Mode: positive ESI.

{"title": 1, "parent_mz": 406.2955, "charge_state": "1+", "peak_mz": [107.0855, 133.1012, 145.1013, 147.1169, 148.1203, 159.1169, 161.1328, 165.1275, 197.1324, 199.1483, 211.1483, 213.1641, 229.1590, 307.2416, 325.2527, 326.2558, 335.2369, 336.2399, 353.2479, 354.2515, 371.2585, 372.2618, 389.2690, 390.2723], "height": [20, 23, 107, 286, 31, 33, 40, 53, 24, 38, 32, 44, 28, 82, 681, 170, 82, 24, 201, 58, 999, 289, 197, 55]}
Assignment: Likely formula C24H36O4 ([M+NH4]+, ion C24H40NO4+). RT 4.8 min.
Structure candidates for C24H36O4 [M+NH4]+, most likely first: 3,12-Diketocholanic acid, CC(CCC(=O)O)C1CCC2C3CCC4CC(=O)CCC4(C)C3CC(=O)C12C (0.45); 3,7-Diketocholanic acid, CC(CCC(=O)O)C1CCC2C3C(=O)CC4CC(=O)CCC4(C)C3CCC12C (0.07); not listed (0.48)
Assigned peaks: 389.2690: C24H37O4+ (loss of NH3); 371.2585: C24H35O3+ (loss of H2O + NH3); 353.2479: C24H33O2+ (loss of 2 H2O + NH3); 335.2369: C24H31O+ (loss of H9NO3); 325.2527: C23H33O+ (loss of CH7NO3); 307.2416: C23H31+ (loss of CH9NO4); 213.1641: C16H21+; 165.1275: C11H17O+; 147.1169: C11H15+; 145.1013: C11H13+

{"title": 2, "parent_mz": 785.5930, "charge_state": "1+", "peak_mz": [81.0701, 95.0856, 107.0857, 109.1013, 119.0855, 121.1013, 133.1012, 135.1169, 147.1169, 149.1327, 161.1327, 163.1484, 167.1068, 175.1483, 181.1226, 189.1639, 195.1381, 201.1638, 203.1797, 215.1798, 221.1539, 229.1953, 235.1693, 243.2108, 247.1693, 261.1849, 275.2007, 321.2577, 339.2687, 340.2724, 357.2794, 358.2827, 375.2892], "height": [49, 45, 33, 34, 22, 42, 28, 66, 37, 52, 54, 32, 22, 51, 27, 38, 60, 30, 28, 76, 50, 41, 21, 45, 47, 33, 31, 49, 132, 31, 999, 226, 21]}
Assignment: The ion is C48H81O8+. RT 4.9 min.
Structure candidates for C24H40O4 [2M+H]+, most likely first: Deoxycholic acid, CC(CCC(=O)O)C1CCC2C3CCC4CC(O)CCC4(C)C3CC(O)C12C (0.30); ChenoDeoxyCholic acid, CC(CCC(=O)O)C1CCC2C3C(O)CC4CC(O)CCC4(C)C3CCC12C (0.13); Hyodeoxycholic acid, CC(CCC(=O)O)C1CCC2C3CC(O)C4CC(O)CCC4(C)C3CCC12C (0.05); CC(CCC(=O)O)C1CCC2C3CCC4CC(O)CCC4(C)C3C(O)CC12C (0.04); 1beta,3alpha-Dihydroxy-5beta-cholan-24-oic Acid, CC(CCC(=O)O)C1CCC2C3CCC4CC(O)CC(O)C4(C)C3CCC12C (0.03); not listed (0.45)
Assigned peaks: 357.2794: C24H37O2+; 339.2687: C24H35O+; 321.2577: C24H33+; 247.1693: C16H23O2+; 243.2108: C18H27+; 229.1953: C17H25+; 221.1539: C14H21O2+; 215.1798: C16H23+; 195.1381: C12H19O2+; 175.1483: C13H19+; 161.1327: C12H17+; 149.1327: C11H17+; 135.1169: C10H15+; 121.1013: C9H13+; 95.0856: C7H11+; 81.0701: C6H9+

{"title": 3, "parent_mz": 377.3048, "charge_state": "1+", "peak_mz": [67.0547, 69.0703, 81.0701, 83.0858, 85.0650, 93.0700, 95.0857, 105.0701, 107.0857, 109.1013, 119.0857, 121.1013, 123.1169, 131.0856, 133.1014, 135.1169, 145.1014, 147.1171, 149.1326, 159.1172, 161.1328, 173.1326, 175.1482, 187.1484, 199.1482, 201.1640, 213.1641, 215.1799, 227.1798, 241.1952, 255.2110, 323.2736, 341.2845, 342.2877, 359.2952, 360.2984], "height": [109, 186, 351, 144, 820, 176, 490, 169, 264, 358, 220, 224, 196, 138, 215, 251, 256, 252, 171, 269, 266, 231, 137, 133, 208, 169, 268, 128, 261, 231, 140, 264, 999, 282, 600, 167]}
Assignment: The ion is C24H41O3+. RT 4.8 min.
Assigned peaks: 359.2952: C24H39O2+ (loss of H2O); 341.2845: C24H37O+ (loss of 2 H2O); 323.2736: C24H35+ (loss of 3 H2O); 215.1799: C16H23+; 201.1640: C15H21+; 199.1482: C15H19+; 187.1484: C14H19+; 175.1482: C13H19+; 173.1326: C13H17+; 161.1328: C12H17+; 159.1172: C12H15+; 149.1326: C11H17+; 147.1171: C11H15+; 145.1014: C11H13+; 135.1169: C10H15+; 133.1014: C10H13+; 131.0856: C10H11+; 123.1169: C9H15+; 121.1013: C9H13+; 119.0857: C9H11+; 109.1013: C8H13+; 107.0857: C8H11+; 105.0701: C8H9+; 95.0857: C7H11+; 93.0700: C7H9+; 85.0650: C5H9O+; 83.0858: C6H11+; 81.0701: C6H9+; 69.0703: C5H9+; 67.0547: C5H7+

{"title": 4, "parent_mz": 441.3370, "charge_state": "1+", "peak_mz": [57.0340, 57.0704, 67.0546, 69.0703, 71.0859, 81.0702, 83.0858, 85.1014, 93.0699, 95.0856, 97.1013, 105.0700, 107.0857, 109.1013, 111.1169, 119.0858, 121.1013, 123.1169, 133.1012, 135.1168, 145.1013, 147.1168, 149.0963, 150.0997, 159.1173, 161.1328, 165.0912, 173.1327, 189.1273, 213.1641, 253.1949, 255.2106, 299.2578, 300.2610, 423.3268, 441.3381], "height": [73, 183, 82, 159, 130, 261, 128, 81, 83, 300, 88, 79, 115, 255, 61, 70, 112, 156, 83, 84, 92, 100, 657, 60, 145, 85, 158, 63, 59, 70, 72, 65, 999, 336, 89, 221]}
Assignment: The ion is C29H45O3+. RT 4.9 min.
Assigned peaks: 441.3381: precursor; 423.3268: C29H43O2+ (loss of H2O); 299.2578: C18H35O3+; 255.2106: C19H27+; 253.1949: C19H25+; 213.1641: C16H21+; 189.1273: C13H17O+; 173.1327: C13H17+; 165.0912: C10H13O2+; 161.1328: C12H17+; 159.1173: C12H15+; 149.0963: C10H13O+; 147.1168: C11H15+; 145.1013: C11H13+; 135.1168: C10H15+; 133.1012: C10H13+; 123.1169: C9H15+; 121.1013: C9H13+; 119.0858: C9H11+; 111.1169: C8H15+; 109.1013: C8H13+; 107.0857: C8H11+; 105.0700: C8H9+; 97.1013: C7H13+; 95.0856: C7H11+; 93.0699: C7H9+; 85.1014: C6H13+; 83.0858: C6H11+; 81.0702: C6H9+; 71.0859: C5H11+; 69.0703: C5H9+; 67.0546: C5H7+; 57.0704: C4H9+; 57.0340: C3H5O+

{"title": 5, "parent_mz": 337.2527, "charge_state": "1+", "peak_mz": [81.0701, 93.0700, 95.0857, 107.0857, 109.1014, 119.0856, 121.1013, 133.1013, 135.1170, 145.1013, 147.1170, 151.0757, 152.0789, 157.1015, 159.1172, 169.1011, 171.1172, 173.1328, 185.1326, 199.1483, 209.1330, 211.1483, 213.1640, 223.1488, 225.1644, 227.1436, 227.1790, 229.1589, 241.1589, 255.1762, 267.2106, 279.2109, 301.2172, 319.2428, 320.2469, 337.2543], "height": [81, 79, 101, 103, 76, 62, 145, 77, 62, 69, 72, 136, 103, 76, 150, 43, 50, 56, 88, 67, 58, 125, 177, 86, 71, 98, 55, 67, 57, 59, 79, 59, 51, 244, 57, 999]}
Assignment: The ion is C24H33O+. RT 5.0 min.
Assigned peaks: 337.2543: precursor; 319.2428: C24H31+ (loss of H2O); 279.2109: C21H27+ (loss of C3H6O); 267.2106: C20H27+ (loss of C4H6O); 255.1762: C18H23O+ (loss of C6H10); 241.1589: C17H21O+ (loss of C7H12); 229.1589: C16H21O+; 227.1790: C17H23+; 227.1436: C16H19O+; 225.1644: C17H21+; 223.1488: C17H19+; 213.1640: C16H21+; 211.1483: C16H19+; 209.1330: C16H17+; 199.1483: C15H19+; 185.1326: C14H17+; 173.1328: C13H17+; 171.1172: C13H15+; 169.1011: C13H13+; 159.1172: C12H15+; 157.1015: C12H13+; 147.1170: C11H15+; 145.1013: C11H13+; 135.1170: C10H15+; 133.1013: C10H13+; 121.1013: C9H13+; 119.0856: C9H11+; 109.1014: C8H13+; 107.0857: C8H11+; 95.0857: C7H11+; 93.0700: C7H9+; 81.0701: C6H9+

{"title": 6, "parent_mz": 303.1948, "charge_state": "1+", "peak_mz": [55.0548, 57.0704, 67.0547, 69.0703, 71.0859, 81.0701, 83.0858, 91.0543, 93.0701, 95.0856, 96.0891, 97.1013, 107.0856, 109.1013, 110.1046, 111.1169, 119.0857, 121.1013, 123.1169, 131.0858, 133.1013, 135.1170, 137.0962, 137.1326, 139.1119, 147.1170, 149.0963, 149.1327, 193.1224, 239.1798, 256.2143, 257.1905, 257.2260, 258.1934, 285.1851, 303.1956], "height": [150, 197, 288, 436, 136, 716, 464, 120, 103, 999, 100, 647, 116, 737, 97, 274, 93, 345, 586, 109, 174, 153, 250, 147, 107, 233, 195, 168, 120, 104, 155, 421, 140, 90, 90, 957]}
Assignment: The ion is C19H27O3+. RT 4.8 min.
Assigned peaks: 303.1956: precursor; 285.1851: C19H25O2+ (loss of H2O); 257.1905: C18H25O+ (loss of CH2O2); 239.1798: C18H23+ (loss of CH2O2 + H2O); 193.1224: C12H17O2+; 149.1327: C11H17+; 149.0963: C10H13O+; 147.1170: C11H15+; 139.1119: C9H15O+; 137.1326: C10H17+; 137.0962: C9H13O+; 135.1170: C10H15+; 133.1013: C10H13+; 131.0858: C10H11+; 123.1169: C9H15+; 121.1013: C9H13+; 119.0857: C9H11+; 111.1169: C8H15+; 109.1013: C8H13+; 107.0856: C8H11+; 97.1013: C7H13+; 95.0856: C7H11+; 93.0701: C7H9+; 91.0543: C7H7+; 83.0858: C6H11+; 81.0701: C6H9+; 71.0859: C5H11+; 69.0703: C5H9+; 67.0547: C5H7+; 57.0704: C4H9+; 55.0548: C4H7+

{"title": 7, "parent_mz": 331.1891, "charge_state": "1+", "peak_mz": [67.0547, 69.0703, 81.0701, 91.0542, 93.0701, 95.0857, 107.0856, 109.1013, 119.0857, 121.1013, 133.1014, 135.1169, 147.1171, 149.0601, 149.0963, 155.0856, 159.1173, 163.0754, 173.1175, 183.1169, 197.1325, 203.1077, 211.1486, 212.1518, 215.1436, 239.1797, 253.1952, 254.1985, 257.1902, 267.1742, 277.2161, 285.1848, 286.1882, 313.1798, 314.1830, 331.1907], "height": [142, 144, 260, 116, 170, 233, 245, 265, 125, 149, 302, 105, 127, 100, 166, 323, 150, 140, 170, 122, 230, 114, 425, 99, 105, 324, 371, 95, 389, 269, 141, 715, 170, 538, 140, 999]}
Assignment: Ion formula probably C20H27O4+. RT 4.9 min.
Assigned peaks: 331.1907: precursor; 313.1798: C20H25O3+ (loss of H2O); 285.1848: C19H25O2+ (loss of CH2O2); 267.1742: C19H23O+ (loss of CH2O2 + H2O); 257.1902: C18H25O+ (loss of C2H2O3); 253.1952: C19H25+ (loss of CH2O4); 239.1797: C18H23+ (loss of C2H4O4); 215.1436: C15H19O+; 211.1486: C16H19+; 203.1077: C13H15O2+; 197.1325: C15H17+; 183.1169: C14H15+; 173.1175: C9H17O3+; 163.0754: C10H11O2+; 159.1173: C12H15+; 155.0856: C12H11+; 149.0963: C10H13O+; 149.0601: C9H9O2+; 147.1171: C11H15+; 135.1169: C10H15+; 133.1014: C10H13+; 121.1013: C9H13+; 119.0857: C9H11+; 109.1013: C8H13+; 107.0856: C8H11+; 95.0857: C7H11+; 93.0701: C7H9+; 91.0542: C7H7+; 81.0701: C6H9+; 69.0703: C5H9+; 67.0547: C5H7+

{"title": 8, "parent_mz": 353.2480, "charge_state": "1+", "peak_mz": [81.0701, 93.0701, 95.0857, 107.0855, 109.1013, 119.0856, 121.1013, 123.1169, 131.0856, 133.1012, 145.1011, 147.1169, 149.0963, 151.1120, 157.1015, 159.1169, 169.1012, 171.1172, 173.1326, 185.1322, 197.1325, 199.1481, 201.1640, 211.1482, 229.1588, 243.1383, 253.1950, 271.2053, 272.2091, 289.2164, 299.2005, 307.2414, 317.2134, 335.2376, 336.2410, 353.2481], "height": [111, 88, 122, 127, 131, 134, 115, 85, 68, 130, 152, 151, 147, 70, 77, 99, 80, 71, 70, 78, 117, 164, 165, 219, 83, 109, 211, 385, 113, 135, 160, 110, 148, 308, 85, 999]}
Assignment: Ion formula probably C24H33O2+. Possibly formed in the source. RT 4.8 min.
Assigned peaks: 353.2481: precursor; 335.2376: C24H31O+ (loss of H2O); 307.2414: C23H31+ (loss of CH2O2); 299.2005: C20H27O2+ (loss of C4H6); 289.2164: C19H29O2+ (loss of C5H4); 271.2053: C19H27O+ (loss of C5H6O); 253.1950: C19H25+; 243.1383: C16H19O2+; 229.1588: C16H21O+; 211.1482: C16H19+; 201.1640: C15H21+; 199.1481: C15H19+; 197.1325: C15H17+; 185.1322: C14H17+; 173.1326: C13H17+; 171.1172: C13H15+; 169.1012: C13H13+; 159.1169: C12H15+; 157.1015: C12H13+; 151.1120: C10H15O+; 149.0963: C10H13O+; 147.1169: C11H15+; 145.1011: C11H13+; 133.1012: C10H13+; 131.0856: C10H11+; 123.1169: C9H15+; 121.1013: C9H13+; 119.0856: C9H11+; 109.1013: C8H13+; 107.0855: C8H11+; 95.0857: C7H11+; 93.0701: C7H9+; 81.0701: C6H9+

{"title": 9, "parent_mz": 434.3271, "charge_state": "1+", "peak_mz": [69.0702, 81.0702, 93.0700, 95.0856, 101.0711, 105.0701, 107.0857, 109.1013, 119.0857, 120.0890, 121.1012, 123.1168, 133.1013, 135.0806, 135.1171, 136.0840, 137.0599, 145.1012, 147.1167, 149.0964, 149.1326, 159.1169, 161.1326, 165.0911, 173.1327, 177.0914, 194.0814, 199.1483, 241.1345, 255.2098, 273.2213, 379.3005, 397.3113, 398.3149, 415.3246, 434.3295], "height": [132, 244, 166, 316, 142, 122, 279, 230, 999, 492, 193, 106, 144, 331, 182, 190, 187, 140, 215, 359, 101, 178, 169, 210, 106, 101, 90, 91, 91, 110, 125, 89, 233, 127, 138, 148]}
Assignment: The ion is C26H44NO4+. RT 4.8 min.
Assigned peaks: 434.3295: precursor; 273.2213: C19H29O+; 255.2098: C19H27+; 199.1483: C15H19+; 194.0814: C10H12NO3+; 177.0914: C11H13O2+; 173.1327: C13H17+; 165.0911: C10H13O2+; 161.1326: C12H17+; 159.1169: C12H15+; 149.1326: C11H17+; 149.0964: C10H13O+; 147.1167: C11H15+; 145.1012: C11H13+; 137.0599: C8H9O2+; 135.1171: C10H15+; 135.0806: C9H11O+; 133.1013: C10H13+; 123.1168: C9H15+; 121.1012: C9H13+; 119.0857: C9H11+; 109.1013: C8H13+; 107.0857: C8H11+; 105.0701: C8H9+; 95.0856: C7H11+; 93.0700: C7H9+; 81.0702: C6H9+; 69.0702: C5H9+

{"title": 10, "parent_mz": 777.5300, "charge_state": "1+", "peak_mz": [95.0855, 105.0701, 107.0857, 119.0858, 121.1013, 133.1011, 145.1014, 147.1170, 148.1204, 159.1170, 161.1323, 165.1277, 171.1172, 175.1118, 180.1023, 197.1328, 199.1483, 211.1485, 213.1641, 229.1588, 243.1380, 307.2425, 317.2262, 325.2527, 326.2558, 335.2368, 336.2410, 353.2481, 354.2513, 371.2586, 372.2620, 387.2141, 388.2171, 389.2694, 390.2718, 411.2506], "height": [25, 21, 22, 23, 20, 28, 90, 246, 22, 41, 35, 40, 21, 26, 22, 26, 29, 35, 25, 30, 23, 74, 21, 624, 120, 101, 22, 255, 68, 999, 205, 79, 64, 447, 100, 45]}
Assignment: The ion is C48H73O8+. RT 4.8 min.
Assigned peaks: 389.2694: C24H37O4+; 371.2586: C24H35O3+; 353.2481: C24H33O2+; 335.2368: C24H31O+; 325.2527: C23H33O+; 307.2425: C23H31+; 165.1277: C11H17O+; 159.1170: C12H15+; 147.1170: C11H15+; 145.1014: C11H13+

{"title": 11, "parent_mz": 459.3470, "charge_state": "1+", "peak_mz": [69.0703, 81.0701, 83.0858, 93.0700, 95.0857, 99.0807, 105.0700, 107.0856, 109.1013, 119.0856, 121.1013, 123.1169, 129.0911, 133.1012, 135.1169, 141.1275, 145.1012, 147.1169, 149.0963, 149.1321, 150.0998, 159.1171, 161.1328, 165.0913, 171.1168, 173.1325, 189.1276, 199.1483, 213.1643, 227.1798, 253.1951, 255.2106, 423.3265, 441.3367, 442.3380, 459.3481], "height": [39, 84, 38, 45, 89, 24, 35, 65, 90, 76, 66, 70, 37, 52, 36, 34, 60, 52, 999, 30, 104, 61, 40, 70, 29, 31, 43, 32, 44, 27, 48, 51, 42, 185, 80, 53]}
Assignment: Ion formula probably C29H47O4+. RT 4.9 min.
Assigned peaks: 459.3481: precursor; 441.3367: C29H45O3+ (loss of H2O); 423.3265: C29H43O2+ (loss of 2 H2O); 255.2106: C19H27+; 253.1951: C19H25+; 213.1643: C16H21+; 189.1276: C13H17O+; 165.0913: C10H13O2+; 159.1171: C12H15+; 149.0963: C10H13O+; 147.1169: C11H15+; 145.1012: C11H13+; 133.1012: C10H13+; 123.1169: C9H15+; 121.1013: C9H13+; 119.0856: C9H11+; 109.1013: C8H13+; 107.0856: C8H11+; 95.0857: C7H11+; 93.0700: C7H9+; 81.0701: C6H9+

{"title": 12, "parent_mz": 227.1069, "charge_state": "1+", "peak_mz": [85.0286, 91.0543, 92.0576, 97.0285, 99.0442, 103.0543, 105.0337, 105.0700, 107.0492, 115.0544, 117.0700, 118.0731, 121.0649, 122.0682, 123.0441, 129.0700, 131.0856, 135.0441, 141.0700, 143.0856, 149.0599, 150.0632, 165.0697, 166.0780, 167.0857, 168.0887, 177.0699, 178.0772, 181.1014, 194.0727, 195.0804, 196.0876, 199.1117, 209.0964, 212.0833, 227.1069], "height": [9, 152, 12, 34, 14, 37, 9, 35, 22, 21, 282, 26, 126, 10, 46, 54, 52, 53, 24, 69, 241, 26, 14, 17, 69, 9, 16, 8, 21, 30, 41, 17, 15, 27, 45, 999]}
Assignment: The ion is C15H15O2+. RT 4.8 min.
Assigned peaks: 227.1069: precursor; 212.0833: C14H12O2+•; 209.0964: C15H13O+ (loss of H2O); 199.1117: C14H15O+ (loss of CO); 195.0804: C14H11O+ (loss of CH4O); 194.0727: C14H10O+•; 181.1014: C14H13+ (loss of CH2O2); 177.0699: C14H9+ (loss of CH6O2); 167.0857: C13H11+ (loss of C2H4O2); 165.0697: C13H9+ (loss of C2H6O2); 149.0599: C9H9O2+ (loss of C6H6); 143.0856: C11H11+ (loss of C4H4O2); 141.0700: C11H9+ (loss of C4H6O2); 135.0441: C8H7O2+ (loss of C7H8); 131.0856: C10H11+ (loss of C5H4O2); 129.0700: C10H9+ (loss of C5H6O2); 123.0441: C7H7O2+; 121.0649: C8H9O+; 117.0700: C9H9+; 115.0544: C9H7+; 107.0492: C7H7O+; 105.0700: C8H9+; 103.0543: C8H7+; 99.0442: C5H7O2+; 97.0285: C5H5O2+; 91.0543: C7H7+

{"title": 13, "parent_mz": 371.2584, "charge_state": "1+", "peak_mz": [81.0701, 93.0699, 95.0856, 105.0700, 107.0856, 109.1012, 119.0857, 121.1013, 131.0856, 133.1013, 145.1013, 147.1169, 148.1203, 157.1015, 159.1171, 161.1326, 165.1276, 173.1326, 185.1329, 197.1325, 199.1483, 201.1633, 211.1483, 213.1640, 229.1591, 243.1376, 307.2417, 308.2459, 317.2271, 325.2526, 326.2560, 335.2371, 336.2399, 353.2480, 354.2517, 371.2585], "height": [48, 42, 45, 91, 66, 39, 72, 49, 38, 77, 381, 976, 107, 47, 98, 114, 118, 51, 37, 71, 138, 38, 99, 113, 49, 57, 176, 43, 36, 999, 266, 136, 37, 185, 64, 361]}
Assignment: The ion is C24H35O3+. Possibly formed in the source. RT 4.8 min.
Assigned peaks: 371.2585: precursor; 353.2480: C24H33O2+ (loss of H2O); 335.2371: C24H31O+ (loss of 2 H2O); 325.2526: C23H33O+ (loss of CH2O2); 307.2417: C23H31+ (loss of CH2O2 + H2O); 243.1376: C16H19O2+; 229.1591: C16H21O+; 213.1640: C16H21+; 211.1483: C16H19+; 199.1483: C15H19+; 197.1325: C15H17+; 173.1326: C13H17+; 165.1276: C11H17O+; 161.1326: C12H17+; 159.1171: C12H15+; 157.1015: C12H13+; 147.1169: C11H15+; 145.1013: C11H13+; 133.1013: C10H13+; 121.1013: C9H13+; 119.0857: C9H11+; 107.0856: C8H11+; 105.0700: C8H9+; 95.0856: C7H11+; 93.0699: C7H9+; 81.0701: C6H9+

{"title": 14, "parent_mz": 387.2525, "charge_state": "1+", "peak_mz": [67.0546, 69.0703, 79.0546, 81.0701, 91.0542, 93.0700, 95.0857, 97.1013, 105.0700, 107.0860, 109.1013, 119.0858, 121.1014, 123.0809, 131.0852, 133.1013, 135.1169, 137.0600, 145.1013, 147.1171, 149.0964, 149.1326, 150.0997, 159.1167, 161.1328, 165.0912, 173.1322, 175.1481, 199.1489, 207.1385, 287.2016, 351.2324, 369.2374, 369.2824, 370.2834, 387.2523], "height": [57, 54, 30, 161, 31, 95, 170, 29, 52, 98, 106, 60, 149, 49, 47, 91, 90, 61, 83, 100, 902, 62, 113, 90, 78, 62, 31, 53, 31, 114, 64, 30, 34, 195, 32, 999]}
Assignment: C24H35O4+ fits the precursor and fragments; [M+H]+ of C24H34O4. Structure not assigned. RT 4.9 min.
Assigned peaks: 387.2523: precursor; 287.2016: C19H27O2+; 207.1385: C13H19O2+; 175.1481: C13H19+; 165.0912: C10H13O2+; 161.1328: C12H17+; 159.1167: C12H15+; 149.1326: C11H17+; 149.0964: C10H13O+; 147.1171: C11H15+; 145.1013: C11H13+; 137.0600: C8H9O2+; 135.1169: C10H15+; 133.1013: C10H13+; 131.0852: C10H11+; 123.0809: C8H11O+; 121.1014: C9H13+; 119.0858: C9H11+; 109.1013: C8H13+; 107.0860: C8H11+; 105.0700: C8H9+; 95.0857: C7H11+; 93.0700: C7H9+; 81.0701: C6H9+; 69.0703: C5H9+; 67.0546: C5H7+

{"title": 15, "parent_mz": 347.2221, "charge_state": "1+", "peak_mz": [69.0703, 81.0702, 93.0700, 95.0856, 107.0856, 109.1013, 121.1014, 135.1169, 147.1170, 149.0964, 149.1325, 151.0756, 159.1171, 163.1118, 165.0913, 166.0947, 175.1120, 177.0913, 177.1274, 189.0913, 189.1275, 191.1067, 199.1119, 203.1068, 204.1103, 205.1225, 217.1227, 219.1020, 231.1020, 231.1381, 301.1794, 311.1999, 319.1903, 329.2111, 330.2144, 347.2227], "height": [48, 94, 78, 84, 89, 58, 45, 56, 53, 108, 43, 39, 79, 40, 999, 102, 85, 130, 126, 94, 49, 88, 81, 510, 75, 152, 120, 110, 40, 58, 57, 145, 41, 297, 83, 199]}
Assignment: Likely formula C21H30O4 ([M+H]+, ion C21H31O4+). RT 4.8 min.
Structure candidates for C21H30O4 [M+H]+, most likely first: Cc1c(C)c2c(c(C)c1O)C=CC(C)(CCCC(C)CCC(=O)O)O2 (in silico) (0.13); not listed (0.87)
Assigned peaks: 347.2227: precursor; 329.2111: C21H29O3+ (loss of H2O); 319.1903: C19H27O4+ (loss of C2H4); 311.1999: C21H27O2+ (loss of 2 H2O); 301.1794: C19H25O3+ (loss of C2H6O); 231.1381: C15H19O2+; 231.1020: C14H15O3+; 219.1020: C13H15O3+; 217.1227: C14H17O2+; 205.1225: C13H17O2+; 203.1068: C13H15O2+; 199.1119: C14H15O+; 191.1067: C12H15O2+; 189.1275: C13H17O+; 189.0913: C12H13O2+; 177.1274: C12H17O+; 177.0913: C11H13O2+; 175.1120: C12H15O+; 165.0913: C10H13O2+; 159.1171: C12H15+; 149.1325: C11H17+; 149.0964: C10H13O+; 147.1170: C11H15+; 135.1169: C10H15+; 121.1014: C9H13+; 109.1013: C8H13+; 107.0856: C8H11+; 95.0856: C7H11+; 93.0700: C7H9+; 81.0702: C6H9+; 69.0703: C5H9+

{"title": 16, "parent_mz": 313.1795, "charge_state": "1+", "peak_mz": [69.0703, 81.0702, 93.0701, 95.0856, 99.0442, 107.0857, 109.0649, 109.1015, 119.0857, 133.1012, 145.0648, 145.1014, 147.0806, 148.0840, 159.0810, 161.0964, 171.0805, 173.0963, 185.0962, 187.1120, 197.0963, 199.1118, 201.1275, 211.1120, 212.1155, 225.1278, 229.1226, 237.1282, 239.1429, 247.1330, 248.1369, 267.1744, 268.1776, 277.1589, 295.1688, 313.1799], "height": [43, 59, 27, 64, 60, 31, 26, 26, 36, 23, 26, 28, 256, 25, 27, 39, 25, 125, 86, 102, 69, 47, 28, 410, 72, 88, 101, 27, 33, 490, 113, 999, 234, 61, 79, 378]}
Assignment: The ion is C20H25O3+. RT 4.9 min.
Assigned peaks: 313.1799: precursor; 295.1688: C20H23O2+ (loss of H2O); 277.1589: C20H21O+ (loss of 2 H2O); 267.1744: C19H23O+ (loss of CH2O2); 247.1330: C15H19O3+ (loss of C5H6); 229.1226: C15H17O2+ (loss of C5H8O); 225.1278: C16H17O+ (loss of C4H8O2); 211.1120: C15H15O+; 199.1118: C14H15O+; 197.0963: C14H13O+; 187.1120: C13H15O+; 185.0962: C13H13O+; 173.0963: C12H13O+; 147.0806: C10H11O+; 99.0442: C5H7O2+; 95.0856: C7H11+; 81.0702: C6H9+; 69.0703: C5H9+

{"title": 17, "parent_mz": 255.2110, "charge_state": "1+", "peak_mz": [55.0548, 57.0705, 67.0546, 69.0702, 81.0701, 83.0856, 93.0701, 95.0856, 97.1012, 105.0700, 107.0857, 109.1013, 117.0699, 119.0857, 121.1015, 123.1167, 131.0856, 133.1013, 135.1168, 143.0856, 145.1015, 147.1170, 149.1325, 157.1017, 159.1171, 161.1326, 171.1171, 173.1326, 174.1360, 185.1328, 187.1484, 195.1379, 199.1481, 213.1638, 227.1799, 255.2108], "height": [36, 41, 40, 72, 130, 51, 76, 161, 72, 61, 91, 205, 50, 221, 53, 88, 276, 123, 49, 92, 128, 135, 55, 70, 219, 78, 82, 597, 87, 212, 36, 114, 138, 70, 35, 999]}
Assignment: The ion is C19H27+. RT 4.9 min.
Structure candidates for C19H28O [M+H-H2O]+, most likely first: 18-Norabieta-8,11,13-trien-4-ol, CC(C)c1ccc2c(c1)CCC1C(C)(O)CCCC21C (0.10); not listed (0.90)
Assigned peaks: 255.2108: precursor; 227.1799: C17H23+ (loss of C2H4); 213.1638: C16H21+ (loss of C3H6); 199.1481: C15H19+ (loss of C4H8); 187.1484: C14H19+ (loss of C5H8); 185.1328: C14H17+ (loss of C5H10); 173.1326: C13H17+ (loss of C6H10); 171.1171: C13H15+ (loss of C6H12); 161.1326: C12H17+ (loss of C7H10); 159.1171: C12H15+ (loss of C7H12); 157.1017: C12H13+ (loss of C7H14); 149.1325: C11H17+; 147.1170: C11H15+; 145.1015: C11H13+; 143.0856: C11H11+; 135.1168: C10H15+; 133.1013: C10H13+; 131.0856: C10H11+; 123.1167: C9H15+; 121.1015: C9H13+; 119.0857: C9H11+; 117.0699: C9H9+; 109.1013: C8H13+; 107.0857: C8H11+; 105.0700: C8H9+; 97.1012: C7H13+; 95.0856: C7H11+; 93.0701: C7H9+; 83.0856: C6H11+; 81.0701: C6H9+; 69.0702: C5H9+; 67.0546: C5H7+; 57.0705: C4H9+; 55.0548: C4H7+

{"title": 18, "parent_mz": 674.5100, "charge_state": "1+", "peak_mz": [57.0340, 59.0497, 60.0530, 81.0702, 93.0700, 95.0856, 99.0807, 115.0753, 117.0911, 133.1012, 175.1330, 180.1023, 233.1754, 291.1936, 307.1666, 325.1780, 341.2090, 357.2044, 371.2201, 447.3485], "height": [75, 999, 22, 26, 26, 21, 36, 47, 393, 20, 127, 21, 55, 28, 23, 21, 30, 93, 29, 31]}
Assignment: PPG (11), CC(O)COC(C)COC(C)COC(C)COC(C)COC(C)COC(C)COC(C)COC(C)COC(C)COC(C)CO; C33H68O12, [M+NH4]+. No standard was run. Likely class: Organooxygen compounds. RT 4.9 min.
Structure candidates for C33H68O12 [M+NH4]+, most likely first: PPG (11), CC(O)COC(C)COC(C)COC(C)COC(C)COC(C)COC(C)COC(C)COC(C)COC(C)COC(C)CO (0.92); not listed (0.08)
Assigned peaks: 357.2044: C22H29O4+; 233.1754: C12H25O4+; 175.1330: C9H19O3+; 117.0911: C6H13O2+; 115.0753: C6H11O2+; 59.0497: C3H7O+; 57.0340: C3H5O+

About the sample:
Species: Rattus norvegicus
Mass spectrometer: Q Exactive
Study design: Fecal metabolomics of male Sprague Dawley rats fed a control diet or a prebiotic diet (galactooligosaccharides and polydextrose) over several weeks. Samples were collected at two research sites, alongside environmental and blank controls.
Material: feces
Dataset: ONR RatStudy
Accession: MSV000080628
